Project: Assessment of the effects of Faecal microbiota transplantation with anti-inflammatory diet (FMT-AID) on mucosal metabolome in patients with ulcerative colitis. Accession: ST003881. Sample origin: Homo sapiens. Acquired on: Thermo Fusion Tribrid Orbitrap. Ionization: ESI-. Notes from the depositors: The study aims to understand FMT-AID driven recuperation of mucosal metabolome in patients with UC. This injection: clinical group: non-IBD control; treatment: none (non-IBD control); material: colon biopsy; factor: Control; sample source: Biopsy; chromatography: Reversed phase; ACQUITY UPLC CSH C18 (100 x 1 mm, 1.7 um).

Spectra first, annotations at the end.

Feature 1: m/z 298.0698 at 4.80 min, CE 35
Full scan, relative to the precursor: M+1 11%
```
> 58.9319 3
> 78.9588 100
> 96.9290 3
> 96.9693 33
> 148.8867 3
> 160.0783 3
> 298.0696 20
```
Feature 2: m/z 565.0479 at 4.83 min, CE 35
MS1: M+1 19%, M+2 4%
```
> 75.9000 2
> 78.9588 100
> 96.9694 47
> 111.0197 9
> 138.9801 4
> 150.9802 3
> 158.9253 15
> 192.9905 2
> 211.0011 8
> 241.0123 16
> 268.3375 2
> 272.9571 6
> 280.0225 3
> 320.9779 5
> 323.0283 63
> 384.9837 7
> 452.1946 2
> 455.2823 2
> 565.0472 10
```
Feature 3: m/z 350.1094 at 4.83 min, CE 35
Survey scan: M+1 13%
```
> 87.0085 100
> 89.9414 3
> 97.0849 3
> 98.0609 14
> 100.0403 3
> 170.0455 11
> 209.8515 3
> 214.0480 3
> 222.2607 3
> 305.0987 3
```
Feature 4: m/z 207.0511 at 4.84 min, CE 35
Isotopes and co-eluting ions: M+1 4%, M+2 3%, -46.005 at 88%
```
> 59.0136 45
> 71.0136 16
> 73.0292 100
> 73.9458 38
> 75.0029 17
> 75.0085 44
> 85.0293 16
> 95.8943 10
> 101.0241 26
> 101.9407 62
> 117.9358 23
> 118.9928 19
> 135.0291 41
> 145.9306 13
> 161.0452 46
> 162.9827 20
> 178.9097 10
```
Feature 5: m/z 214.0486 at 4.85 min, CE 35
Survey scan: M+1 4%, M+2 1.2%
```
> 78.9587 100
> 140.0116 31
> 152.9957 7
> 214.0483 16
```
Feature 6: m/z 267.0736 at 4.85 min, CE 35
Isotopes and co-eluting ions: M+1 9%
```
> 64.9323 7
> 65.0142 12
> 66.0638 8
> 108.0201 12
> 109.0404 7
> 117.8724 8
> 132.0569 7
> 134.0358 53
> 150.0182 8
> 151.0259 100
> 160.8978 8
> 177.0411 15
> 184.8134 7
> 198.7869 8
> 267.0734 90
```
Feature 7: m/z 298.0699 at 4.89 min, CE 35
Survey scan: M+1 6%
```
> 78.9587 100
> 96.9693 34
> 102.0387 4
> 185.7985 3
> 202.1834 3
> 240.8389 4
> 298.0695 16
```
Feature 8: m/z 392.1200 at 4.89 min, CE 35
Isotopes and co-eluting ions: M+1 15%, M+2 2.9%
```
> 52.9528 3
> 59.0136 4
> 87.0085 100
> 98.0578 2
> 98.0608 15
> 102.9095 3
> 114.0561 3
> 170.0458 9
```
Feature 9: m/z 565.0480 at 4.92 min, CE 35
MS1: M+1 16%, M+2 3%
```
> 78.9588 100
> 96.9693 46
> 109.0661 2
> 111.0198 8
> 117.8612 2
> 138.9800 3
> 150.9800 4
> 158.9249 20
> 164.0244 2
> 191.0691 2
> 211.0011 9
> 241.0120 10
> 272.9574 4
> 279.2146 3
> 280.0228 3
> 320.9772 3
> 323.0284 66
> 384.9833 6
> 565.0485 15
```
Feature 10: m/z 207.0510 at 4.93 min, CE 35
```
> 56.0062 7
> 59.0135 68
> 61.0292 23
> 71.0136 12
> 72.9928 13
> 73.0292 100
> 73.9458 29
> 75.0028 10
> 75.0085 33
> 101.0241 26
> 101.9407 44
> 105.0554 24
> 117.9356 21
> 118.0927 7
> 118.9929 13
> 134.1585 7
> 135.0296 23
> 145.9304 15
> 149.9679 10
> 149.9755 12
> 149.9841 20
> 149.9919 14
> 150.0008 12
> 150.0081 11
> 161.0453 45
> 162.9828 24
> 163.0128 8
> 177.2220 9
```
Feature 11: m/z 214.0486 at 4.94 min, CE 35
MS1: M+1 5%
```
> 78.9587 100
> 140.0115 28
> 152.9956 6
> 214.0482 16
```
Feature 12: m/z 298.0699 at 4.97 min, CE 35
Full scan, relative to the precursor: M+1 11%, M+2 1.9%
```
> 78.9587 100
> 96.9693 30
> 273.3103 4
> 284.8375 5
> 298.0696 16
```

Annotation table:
1 (298.0698): Composition C9H17NO8P-; not identified further.
Peak assignments: 78.9588: O3P-; 96.9693: H2O4P-; 298.0696: C9H17NO8P- precursor
2 (565.0479): [M-H]- of Uridine diphosphate glucose (C15H24N2O17P2); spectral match. O=c1nc(O)ccn1C1OC(COP(=O)(O)OP(=O)(O)OC2OC(CO)C(O)C(O)C2O)C(O)C1O Regioisomers cannot be ruled out by MS2. Compound class: Nucleosides, nucleotides, and analogues / Pyrimidine nucleotides.
Peak assignments: 78.9588: O3P-; 96.9694: H2O4P-; 111.0197: C4H3N2O2-; 138.9801: C2H4O5P-; 150.9802: C3H4O5P-; 192.9905: C5H6O6P-; 211.0011: C5H8O7P-; 280.0225: C8H11NO8P-; 320.9779: C6H11O11P2-; 323.0283: C9H12N2O9P-; 384.9837: C9H11N2O11P2-; 565.0472: C15H23N2O17P2- precursor
3 (350.1094): Likely formula C13H21NO10 ([M-H]-, ion C13H20NO10-). Class: Organooxygen compounds. Confidence 0.95.
Chance of each structure for C13H21NO10 [M-H]-: 0.47 N-Acetyl-9-O-acetylneuraminic acid, CC(=O)NC1C(O)CC(O)(C(=O)O)OC1C(O)C(O)COC(C)=O; 0.10 7-O-Acetyl-N-acetylneuraminic acid, CC(=O)NC1C(O)CC(O)(C(=O)O)OC1C(OC(C)=O)C(O)CO; 0.05 CC(=O)NC(C(O)CC(=O)C(=O)O)C(O)C(O)C(O)COC(C)=O; 0.04 CC(=O)NC1C(O)CC(O)(C(=O)O)OC1C(O)C(CO)OC(C)=O; 0.03 CC(=O)NC1C(OC(C)=O)CC(O)(C(=O)O)OC1C(O)C(O)CO; 0.31 none of these
Peak assignments: 87.0085: C3H3O3-; 98.0609: C5H8NO-; 170.0455: C7H8NO4-
4 (207.0511): Composition C7H11O7-; not identified further.
Peak assignments: 59.0136: C2H3O2-; 71.0136: C3H3O2-; 73.0292: C3H5O2-; 75.0085: C2H3O3-; 85.0293: C4H5O2-; 101.0241: C4H5O3-; 135.0291: C4H7O5- (loss of C3H4O2); 161.0452: C6H9O5- (loss of CH2O2)
5 (214.0486): Composition C5H13NO6P-; not identified further. Class: Glycerophospholipids. Confidence 1.00.
Peak assignments: 78.9587: O3P-; 140.0116: C2H7NO4P- (loss of C3H6O2); 152.9957: C3H6O5P- (loss of C2H7NO); 214.0483: C5H13NO6P- precursor
6 (267.0736): Likely formula C10H12N4O5 ([M-H]-, ion C10H11N4O5-). Class: Purine nucleosides.
Chance of each structure for C10H12N4O5 [M-H]-: 0.13 O=c1[nH]c2cn(C3CC(O)C(CO)O3)c(=O)nc2[nH]1; 0.09 O=c1[nH]c(=O)c2ncn(C3CC(O)C(CO)O3)c2[nH]1; 0.08 O=c1ncc2[nH]c(=O)n(C3CC(O)C(CO)O3)c2[nH]1; 0.08 O=c1[nH]c(=O)n(C2CC(O)C(CO)O2)c2nc[nH]c12; 0.08 O=c1[nH]c2ncn(C3CC(O)C(CO)O3)c(=O)c2[nH]1; 0.54 none of these
Peak assignments: 65.0142: C3HN2-; 108.0201: C4H2N3O-; 109.0404: C5H5N2O-; 132.0569: C7H6N3-; 134.0358: C6H4N3O-; 151.0259: C5H3N4O2-; 177.0411: C7H5N4O2- (loss of C3H6O3); 267.0734: C10H11N4O5- precursor
7 (298.0699): Likely formula C9H18NO8P ([M-H]-, ion C9H17NO8P-). Confidence 0.98.
Chance of each structure for C9H18NO8P [M-H]-: 0.44 Phosphopantothenic acid, CC(C)(COP(=O)(O)O)C(O)C(=O)NCCC(=O)O; 0.56 none of these
Peak assignments: 78.9587: O3P-; 96.9693: H2O4P-; 298.0695: C9H17NO8P- precursor
8 (392.1200): Likely formula C15H23NO11 ([M-H]-, ion C15H22NO11-). Class: Organooxygen compounds. Confidence 0.90.
Chance of each structure for C15H23NO11 [M-H]-: 0.18 CC(=O)NC1C(O)CC(O)(C(=O)O)OC1C(O)C(COC(C)=O)OC(C)=O; 0.12 CC(=O)NC1C(O)CC(O)(C(=O)O)OC1C(OC(C)=O)C(O)COC(C)=O; 0.03 CC(=O)NC(C(O)CC(=O)C(=O)O)C(O)C(OC(C)=O)C(O)COC(C)=O; 0.67 none of these
Peak assignments: 87.0085: C3H3O3-; 98.0608: C5H8NO-; 170.0458: C7H8NO4-
9 (565.0480): [M-H]-, C15H24N2O17P2, O=c1nc(O)ccn1C1OC(COP(=O)(O)OP(=O)(O)OC2OC(CO)C(O)C(O)C2O)C(O)C1O, Uridine diphosphate glucose [level 2] Stereochemistry is not determined. Compound class: Nucleosides, nucleotides, and analogues > Pyrimidine nucleotides.
Peak assignments: 78.9588: O3P-; 96.9693: H2O4P-; 111.0198: C4H3N2O2-; 138.9800: C2H4O5P-; 150.9800: C3H4O5P-; 211.0011: C5H8O7P-; 241.0120: C6H10O8P-; 280.0228: C8H11NO8P-; 320.9772: C6H11O11P2-; 323.0284: C9H12N2O9P-; 384.9833: C9H11N2O11P2-; 565.0485: C15H23N2O17P2- precursor
10 (207.0510): Composition C7H11O7-; not identified further. Confidence 0.99.
Peak assignments: 59.0135: C2H3O2-; 61.0292: C2H5O2-; 71.0136: C3H3O2-; 72.9928: C2HO3-; 73.0292: C3H5O2-; 75.0085: C2H3O3-; 101.0241: C4H5O3-; 105.0554: C4H9O3-; 135.0296: C4H7O5- (loss of C3H4O2); 161.0453: C6H9O5- (loss of CH2O2)
11 (214.0486): Composition C5H13NO6P-; not identified further. Class: Glycerophospholipids.
Peak assignments: 78.9587: O3P-; 140.0115: C2H7NO4P- (loss of C3H6O2); 152.9956: C3H6O5P- (loss of C2H7NO); 214.0482: C5H13NO6P- precursor
12 (298.0699): Likely formula C9H18NO8P ([M-H]-, ion C9H17NO8P-).
Chance of each structure for C9H18NO8P [M-H]-: 0.41 Phosphopantothenic acid, CC(C)(COP(=O)(O)O)C(O)C(=O)NCCC(=O)O; 0.06 CC(C)(CO)C(O)C(=O)NCCC(=O)OP(=O)(O)O; 0.03 O=P(O)(O)OCC1C(O)C(O)C2C(O)CC(CO)N12 (in silico); 0.50 none of these
Peak assignments: 78.9587: O3P-; 96.9693: H2O4P-; 298.0696: C9H17NO8P- precursor
